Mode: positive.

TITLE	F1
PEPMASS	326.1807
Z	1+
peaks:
> 55.055; 207 <C4H7+>
> 69.071; 303 <C5H9+>
> 83.086; 637 <C6H11+>
> 85.029; 112 <C4H5O2+>
> 87.081; 104 <C5H11O+>
> 93.070; 52 <C7H9+>
> 98.984; 164
> 111.081; 250 <C7H11O+>
> 129.091; 999 <C7H13O2+>
> 147.101; 228 <C7H15O3+>
-> Ion C13H28NO8+, likely [M+NH4]+ of C13H24O8; structure open. Class: Fatty Acyls. Collision energy 27.5.

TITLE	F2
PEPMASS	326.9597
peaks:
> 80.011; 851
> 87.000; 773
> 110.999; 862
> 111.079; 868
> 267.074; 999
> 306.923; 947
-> No confident match or formula. Collision energy 27.5.

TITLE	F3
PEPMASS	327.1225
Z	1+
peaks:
> 55.019; 560 <C3H3O+>
> 98.985; 712
> 137.060; 999 <C8H9O2+>
> 161.060; 397 <C10H9O2+>
> 162.067; 378 <C10H10O2+•>
> 165.055; 340 <C9H9O3+>
> 231.080; 521 <C17H11O+ (C2H8O4 lost)>
> 277.086; 692 <C18H13O3+ (CH6O2 lost)>
> 297.112; 479 <C18H17O4+ (CH2O lost)>
> 309.112; 619 <C19H17O4+ (H2O lost)>
-> Composition C19H19O5+; not identified further. Collision energy 27.5.

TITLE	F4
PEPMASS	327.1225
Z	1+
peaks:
> 98.985; 324
> 121.029; 906 <C7H5O2+>
> 210.067; 354 <C14H10O2+•>
> 253.086; 901 <C16H13O3+ (C3H6O2 lost)>
> 253.121; 219
> 276.079; 257 <C18H12O3+•>
> 281.081; 789 <C17H13O4+ (C2H6O lost)>
> 291.101; 371 <C19H15O3+ (2 H2O lost)>
> 309.112; 999 <C19H17O4+ (H2O lost)>
> 327.122; 257 <precursor>
-> Composition C19H19O5+; not identified further. Collision energy 27.5.

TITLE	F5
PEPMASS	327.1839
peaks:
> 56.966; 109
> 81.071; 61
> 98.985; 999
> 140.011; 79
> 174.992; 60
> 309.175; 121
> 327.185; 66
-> No confident match or formula. Collision energy 27.5.

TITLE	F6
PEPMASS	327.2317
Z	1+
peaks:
> 67.055; 758 <C5H7+>
> 81.070; 999 <C6H9+>
> 95.086; 738 <C7H11+>
> 98.985; 410
> 107.049; 271 <C7H7O+>
> 121.065; 249 <C8H9O+>
> 133.065; 400 <C9H9O+>
> 145.064; 295 <C10H9O+>
> 147.080; 436 <C10H11O+>
> 327.230; 407 <precursor>
-> Composition C22H31O2+; not identified further. Collision energy 27.5.
Candidates for C22H32O3 [M+H-H2O]+, with the chance of each: anacardic acid diene, CCCC=CCC=CCCCCCCCc1cccc(O)c1C(=O)O (38%); none of these (62%)

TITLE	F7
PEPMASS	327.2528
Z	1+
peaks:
> 55.055; 703 <C4H7+>
> 57.034; 357 <C3H5O+>
> 67.055; 994 <C5H7+>
> 69.071; 829 <C5H9+>
> 81.070; 999 <C6H9+>
> 83.086; 410 <C6H11+>
> 95.086; 936 <C7H11+>
> 98.985; 669
> 109.101; 460 <C8H13+>
> 327.253; 821 <precursor>
-> Composition C19H35O4+; not identified further. Collision energy 27.5.

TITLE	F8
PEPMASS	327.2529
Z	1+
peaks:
> 55.055; 508 <C4H7+>
> 67.055; 698 <C5H7+>
> 69.071; 689 <C5H9+>
> 81.070; 999 <C6H9+>
> 83.086; 391 <C6H11+>
> 93.070; 248 <C7H9+>
> 95.086; 749 <C7H11+>
> 98.985; 575
> 109.102; 262 <C8H13+>
> 327.253; 638 <precursor>
-> Composition C19H35O4+; not identified further. Collision energy 27.5.

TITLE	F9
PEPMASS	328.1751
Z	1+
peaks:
> 91.055; 43 <C7H7+>
> 93.070; 74 <C7H9+>
> 103.054; 50 <C8H7+>
> 121.065; 999 <C8H9O+>
> 166.123; 77 <C10H16NO+>
> 328.175; 235 <precursor>
-> Composition C16H26NO6+; not identified further. Collision energy 27.5.

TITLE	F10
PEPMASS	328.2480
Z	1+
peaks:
> 55.055; 699 <C4H7+>
> 79.055; 353 <C6H7+>
> 81.070; 231 <C6H9+>
> 83.086; 465 <C6H11+>
> 97.102; 920 <C7H13+>
> 98.985; 483
> 107.086; 999 <C8H11+>
> 125.096; 679 <C8H13O+>
> 189.112; 799 <C9H17O4+>
> 275.200; 500 <C18H27O2+ (2 H2O + NH3 lost)>
-> Composition C18H34NO4+; not identified further. Collision energy 27.5.

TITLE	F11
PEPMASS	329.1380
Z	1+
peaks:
> 98.985; 309
> 115.055; 68 <C9H7+>
> 122.036; 114 <C7H6O2+•>
> 137.060; 999 <C8H9O2+>
> 144.057; 57
> 160.052; 126 <C10H8O2+•>
> 175.075; 434 <C11H11O2+>
> 187.075; 314 <C12H11O2+>
> 279.103; 88
> 311.128; 148 <C19H19O4+ (H2O lost)>
-> Composition C19H21O5+; not identified further. Collision energy 27.5.

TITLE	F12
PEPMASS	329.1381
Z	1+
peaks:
> 81.071; 108 <C6H9+>
> 93.070; 169 <C7H9+>
> 98.985; 314
> 121.101; 224 <C9H13+>
> 137.060; 999 <C8H9O2+>
> 160.052; 160 <C10H8O2+•>
> 175.075; 446 <C11H11O2+>
> 187.075; 301 <C12H11O2+>
> 279.102; 77 <C18H15O3+ (CH6O2 lost)>
> 311.127; 155
-> Composition C19H21O5+; not identified further. Collision energy 27.5.

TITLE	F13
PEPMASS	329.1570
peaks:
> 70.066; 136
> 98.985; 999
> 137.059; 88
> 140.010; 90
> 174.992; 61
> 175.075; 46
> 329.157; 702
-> Unknown. Collision energy 27.5.

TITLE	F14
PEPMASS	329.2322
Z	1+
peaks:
> 67.055; 903 <C5H7+>
> 81.070; 999 <C6H9+>
> 83.086; 171 <C6H11+>
> 93.070; 268 <C7H9+>
> 95.086; 966 <C7H11+>
> 98.985; 936
> 109.101; 448 <C8H13+>
> 133.102; 152 <C10H13+>
> 135.117; 156 <C10H15+>
> 251.201; 261 <C16H27O2+ (C2H6O3 lost)>
-> Composition C18H33O5+; not identified further. Collision energy 27.5.

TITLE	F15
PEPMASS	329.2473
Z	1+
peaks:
> 55.055; 515 <C4H7+>
> 67.055; 412 <C5H7+>
> 69.071; 554 <C5H9+>
> 95.086; 356 <C7H11+>
> 107.050; 500 <C7H7O+>
> 133.065; 999 <C9H9O+>
> 145.065; 594 <C10H9O+>
> 147.080; 797 <C10H11O+>
> 159.080; 311 <C11H11O+>
> 329.247; 672 <precursor>
-> Composition C22H33O2+; not identified further. Collision energy 27.5.

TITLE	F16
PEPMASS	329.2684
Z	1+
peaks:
> 55.055; 662 <C4H7+>
> 57.071; 444 <C4H9+>
> 67.055; 622 <C5H7+>
> 69.071; 999 <C5H9+>
> 81.070; 849 <C6H9+>
> 83.086; 778 <C6H11+>
> 95.086; 703 <C7H11+>
> 97.102; 501 <C7H13+>
> 98.985; 737
> 329.269; 925 <precursor>
-> Lipid MG 16:1 (C19H36O4, [M+H]+); chains and positions are not fixed. Collision energy 27.5.

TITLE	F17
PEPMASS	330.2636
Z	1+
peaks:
> 60.045; 999 <C2H6NO+>
-> Composition C18H36NO4+; not identified further. Collision energy 27.5.

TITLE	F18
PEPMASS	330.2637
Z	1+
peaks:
> 55.055; 755 <C4H7+>
> 60.045; 462
> 67.055; 335 <C5H7+>
> 81.071; 273 <C6H9+>
> 83.086; 496 <C6H11+>
> 97.102; 999 <C7H13+>
> 98.985; 659
> 125.096; 763 <C8H13O+>
> 189.112; 902 <C9H17O4+>
> 277.217; 391 <C18H29O2+ (2 H2O + NH3 lost)>
-> Composition C18H36NO4+; not identified further. Collision energy 27.5.

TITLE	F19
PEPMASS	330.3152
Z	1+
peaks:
> 94.066; 49 <C6H8N+>
> 106.065; 999 <C7H8N+>
> 107.074; 48
> 120.081; 95 <C8H10N+>
> 330.315; 449 <precursor>
-> Composition C23H40N+; not identified further. Collision energy 27.5.

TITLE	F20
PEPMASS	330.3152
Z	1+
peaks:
> 94.066; 44 <C6H8N+>
> 106.065; 999 <C7H8N+>
> 330.314; 198 <precursor>
-> Composition C23H40N+; not identified further. Collision energy 27.5.
Candidates for C23H40N [M]+, with the chance of each: 4-ethenyl-1-hexadecylpyridin-1-ium, C=Cc1cc[n+](CCCCCCCCCCCCCCCC)cc1 (27%); none of these (73%)

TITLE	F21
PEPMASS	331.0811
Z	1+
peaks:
> 98.985; 830
> 111.008; 178 <C5H3O3+>
> 149.023; 704 <C8H5O3+>
> 153.019; 245 <C7H5O4+>
> 153.055; 163 <C8H9O3+>
> 247.060; 999 <C13H11O5+ (C4H4O2 lost)>
> 271.060; 193 <C15H11O5+ (C2H4O2 lost)>
> 275.092; 282 <C15H15O5+ (C2O2 lost)>
> 303.086; 679 <C16H15O6+ (CO lost)>
> 331.082; 438 <precursor>
-> Composition C17H15O7+; not identified further. Collision energy 27.5.

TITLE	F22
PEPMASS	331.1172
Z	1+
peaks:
> 137.060; 999 <C8H9O2+>
> 161.060; 623 <C10H9O2+>
> 165.070; 696 <C13H9+>
> 193.065; 416 <C14H9O+>
> 210.067; 541 <C14H10O2+•>
> 221.059; 465 <C15H9O2+>
> 225.091; 728 <C15H13O2+>
> 253.086; 933 <C16H13O3+ (C2H6O3 lost)>
> 285.112; 538 <C17H17O4+ (CH2O2 lost)>
> 313.106; 902
-> Ion C18H19O6+, likely [M+H]+ of C18H18O6; structure open. Collision energy 27.5.
Candidates for C18H18O6 [M+H]+, with the chance of each: Ficusal, COc1cc(C2Oc3c(OC)cc(C=O)cc3C2CO)ccc1O (34%); COc1cc(O)cc(C2Oc3c(OC)cc(C=O)cc3C2CO)c1 (5%); 3,4-bis(4-hydroxy-3-methoxyphenyl)oxolan-2-one, COc1cc(C2COC(=O)C2c2ccc(O)c(OC)c2)ccc1O (5%); none of these (56%)

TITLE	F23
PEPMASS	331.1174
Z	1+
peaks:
> 98.985; 475
> 131.049; 215 <C9H7O+>
> 137.060; 919 <C8H9O2+>
> 161.060; 268 <C10H9O2+>
> 225.090; 238
> 253.085; 443
> 281.081; 253 <C17H13O4+ (CH6O2 lost)>
> 285.111; 364
> 313.107; 999 <C18H17O5+ (H2O lost)>
> 331.116; 267 <precursor>
-> Ion C18H19O6+, likely [M+H]+ of C18H18O6; structure open. Collision energy 27.5.
Candidates for C18H18O6 [M+H]+, with the chance of each: 3,4-bis(4-hydroxy-3-methoxyphenyl)oxolan-2-one, COc1cc(C2COC(=O)C2c2ccc(O)c(OC)c2)ccc1O (44%); Ficusal, COc1cc(C2Oc3c(OC)cc(C=O)cc3C2CO)ccc1O (14%); COc1cc(O)cc(C2Oc3c(OC)cc(C=O)cc3C2CO)c1 (5%); none of these (37%)

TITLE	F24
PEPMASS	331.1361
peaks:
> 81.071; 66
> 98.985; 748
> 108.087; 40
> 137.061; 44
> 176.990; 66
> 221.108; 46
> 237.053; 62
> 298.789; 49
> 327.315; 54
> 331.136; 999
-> No annotation. Collision energy 27.5.

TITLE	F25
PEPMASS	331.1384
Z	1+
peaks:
> 69.034; 40 <C4H5O+>
> 85.029; 205 <C4H5O2+>
> 98.985; 113
> 107.049; 999 <C7H7O+>
> 173.060; 57 <C11H9O2+>
-> Ion C15H23O8+, likely [M+H]+ of C15H22O8; structure open. Collision energy 27.5.

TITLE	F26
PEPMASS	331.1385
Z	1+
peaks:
> 69.034; 50 <C4H5O+>
> 85.029; 193 <C4H5O2+>
> 97.029; 46 <C5H5O2+>
> 98.985; 155
> 107.049; 999 <C7H7O+>
> 173.060; 48 <C11H9O2+>
-> Ion C15H23O8+, likely [M+H]+ of C15H22O8; structure open. Collision energy 27.5.

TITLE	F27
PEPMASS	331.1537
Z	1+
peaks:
> 91.055; 360 <C7H7+>
> 119.049; 217 <C8H7O+>
> 137.060; 894 <C8H9O2+>
> 151.075; 999 <C9H11O2+>
> 163.075; 204 <C10H11O2+>
> 189.091; 300 <C12H13O2+>
> 195.080; 280 <C14H11O+>
> 227.106; 226
> 255.101; 251
> 287.127; 346 <C17H19O4+ (C2H4O lost)>
-> Composition C19H23O5+; not identified further. Collision energy 27.5.

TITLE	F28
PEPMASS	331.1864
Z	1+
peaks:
> 72.081; 282 <C4H10N+>
> 84.045; 345 <C4H6NO+>
> 84.081; 999 <C5H10N+>
> 86.097; 639 <C5H12N+>
> 98.985; 462
> 112.112; 517 <C7H14N+>
> 129.102; 813 <C6H13N2O+>
> 130.050; 393 <C5H8NO3+>
> 147.076; 565 <C5H11N2O3+>
> 155.154; 548 <C9H19N2+>
-> Ion C15H27N2O6+; neutral C15H26N2O6, RDBE 4; structure open. Collision energy 27.5.

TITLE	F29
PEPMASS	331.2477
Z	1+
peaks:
> 55.055; 542 <C4H7+>
> 67.055; 668 <C5H7+>
> 69.071; 999 <C5H9+>
> 81.070; 788 <C6H9+>
> 83.086; 617 <C6H11+>
> 95.086; 668 <C7H11+>
> 97.102; 634 <C7H13+>
> 109.102; 344 <C8H13+>
> 217.195; 470 <C16H25+>
> 235.205; 362 <C16H27O+ (C2H8O4 lost)>
-> Ion C18H35O5+, likely [M+H]+ of C18H34O5; structure open. Collision energy 27.5.
Candidates for C18H34O5 [M+H]+, with the chance of each: COC(=O)CCCCCCCC(O)CCCCCCC(=O)OC (in silico) (12%); none of these (88%)

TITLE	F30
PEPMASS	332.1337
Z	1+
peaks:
> 69.034; 81 <C4H5O+>
> 85.029; 81 <C4H5O2+>
> 108.081; 999 <C7H10N+>
> 124.076; 210 <C7H10NO+>
> 134.060; 162 <C8H8NO+>
> 136.076; 103 <C8H10NO+>
> 152.071; 761 <C8H10NO2+>
> 170.081; 96 <C8H12NO3+>
> 314.124; 264 <C14H20NO7+ (H2O lost)>
> 332.134; 446 <precursor>
-> Composition C14H22NO8+; not identified further. Class: Pyridines and derivatives. Collision energy 27.5.

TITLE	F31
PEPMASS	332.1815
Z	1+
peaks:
> 72.081; 999 <C4H10N+>
> 84.045; 451 <C4H6NO+>
> 84.081; 286 <C5H10N+>
> 86.097; 545 <C5H12N+>
> 102.055; 612 <C4H8NO2+>
> 132.102; 188 <C6H14NO2+>
> 155.081; 141 <C7H11N2O2+>
> 173.092; 437 <C7H13N2O3+>
> 187.108; 392 <C8H15N2O3+>
> 201.087; 313 <C8H13N2O4+>
-> Ion C14H26N3O6+, likely [M+H]+ of C14H25N3O6; structure open. Collision energy 27.5.

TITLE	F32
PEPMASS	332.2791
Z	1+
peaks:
> 60.045; 999 <C2H6NO+>
> 67.055; 190 <C5H7+>
> 69.071; 90 <C5H9+>
> 70.066; 129 <C4H8N+>
> 79.055; 79 <C6H7+>
> 81.070; 288 <C6H9+>
> 95.086; 230 <C7H11+>
> 296.258; 143 <C18H34NO2+ (2 H2O lost)>
> 314.269; 384 <C18H36NO3+ (H2O lost)>
> 332.280; 429 <precursor>
-> Ion C18H38NO4+, likely [M+H]+ of C18H37NO4; structure open. Collision energy 27.5.
Candidates for C18H37NO4 [M+H]+, with the chance of each: OCC(O)CCCCCCCCCCC1CCC(O)C(CO)N1 (14%); none of these (86%)

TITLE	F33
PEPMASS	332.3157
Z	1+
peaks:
> 56.050; 218 <C3H6N+>
> 57.071; 138 <C4H9+>
> 58.066; 96 <C3H8N+>
> 74.061; 172 <C3H8NO+>
> 81.070; 70 <C6H9+>
> 88.076; 699 <C4H10NO+>
> 118.086; 97 <C5H12NO2+>
> 122.081; 97 <C4H12NO3+>
> 284.294; 417 <C18H38NO+ (CH4O2 lost)>
> 332.316; 999 <precursor>
-> Composition C19H42NO3+; not identified further. Class: Organonitrogen compounds. Collision energy 27.5.
Candidates for C19H42NO3 [M]+, with the chance of each: CCCCCCCCCCCCCCC[N+](O)(CCO)CCO (in silico) (14%); none of these (86%)

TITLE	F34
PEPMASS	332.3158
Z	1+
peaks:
> 56.050; 469 <C3H6N+>
> 57.071; 500 <C4H9+>
> 58.066; 250 <C3H8N+>
> 71.086; 248 <C5H11+>
> 74.061; 440 <C3H8NO+>
> 86.061; 92 <C4H8NO+>
> 98.985; 105
> 118.087; 130 <C5H12NO2+>
> 122.081; 563 <C4H12NO3+>
> 332.316; 999 <precursor>
-> Composition C19H42NO3+; not identified further. Collision energy 27.5.
Candidates for C19H42NO3 [M]+, with the chance of each: CCCCCCCCCCCCCCC[N+](O)(CCO)CCO (in silico) (15%); none of these (85%)

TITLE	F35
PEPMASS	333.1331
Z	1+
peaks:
> 81.070; 359 <C6H9+>
> 91.055; 208 <C7H7+>
> 95.086; 142 <C7H11+>
> 107.050; 196 <C7H7O+>
> 109.065; 503 <C7H9O+>
> 137.060; 673 <C8H9O2+>
> 151.039; 999 <C8H7O3+>
> 163.075; 156 <C10H11O2+>
> 178.062; 252 <C10H10O3+•>
> 196.072; 156
-> Ion C18H21O6+, likely [M+H]+ of C18H20O6; structure open. Collision energy 27.5.

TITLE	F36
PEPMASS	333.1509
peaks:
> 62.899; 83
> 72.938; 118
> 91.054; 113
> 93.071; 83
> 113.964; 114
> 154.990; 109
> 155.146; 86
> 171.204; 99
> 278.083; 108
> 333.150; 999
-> Unassigned. Collision energy 27.5.

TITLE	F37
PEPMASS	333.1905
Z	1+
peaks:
> 69.070; 64 <C5H9+>
> 79.055; 296 <C6H7+>
> 81.070; 56 <C6H9+>
> 85.029; 197 <C4H5O2+>
> 91.055; 102 <C7H7+>
> 93.070; 548 <C7H9+>
> 97.029; 60 <C5H5O2+>
> 107.086; 449 <C8H11+>
> 135.117; 999 <C10H15+>
> 153.127; 92 <C10H17O+>
-> Ion C16H29O7+, likely [M+H]+ of C16H28O7; structure open. Collision energy 27.5.

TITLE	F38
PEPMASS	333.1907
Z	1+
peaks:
> 69.071; 146 <C5H9+>
> 79.055; 330 <C6H7+>
> 81.071; 102 <C6H9+>
> 85.029; 306 <C4H5O2+>
> 91.055; 124 <C7H7+>
> 93.070; 550 <C7H9+>
> 107.086; 407 <C8H11+>
> 109.102; 399 <C8H13+>
> 135.117; 999 <C10H15+>
> 153.128; 199 <C10H17O+>
-> Ion C16H29O7+, likely [M+H]+ of C16H28O7; structure open. Class: Prenol lipids. Collision energy 27.5.

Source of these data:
Source given for the study: Ginkgo biloba
MS platform: Q Exactive
Project: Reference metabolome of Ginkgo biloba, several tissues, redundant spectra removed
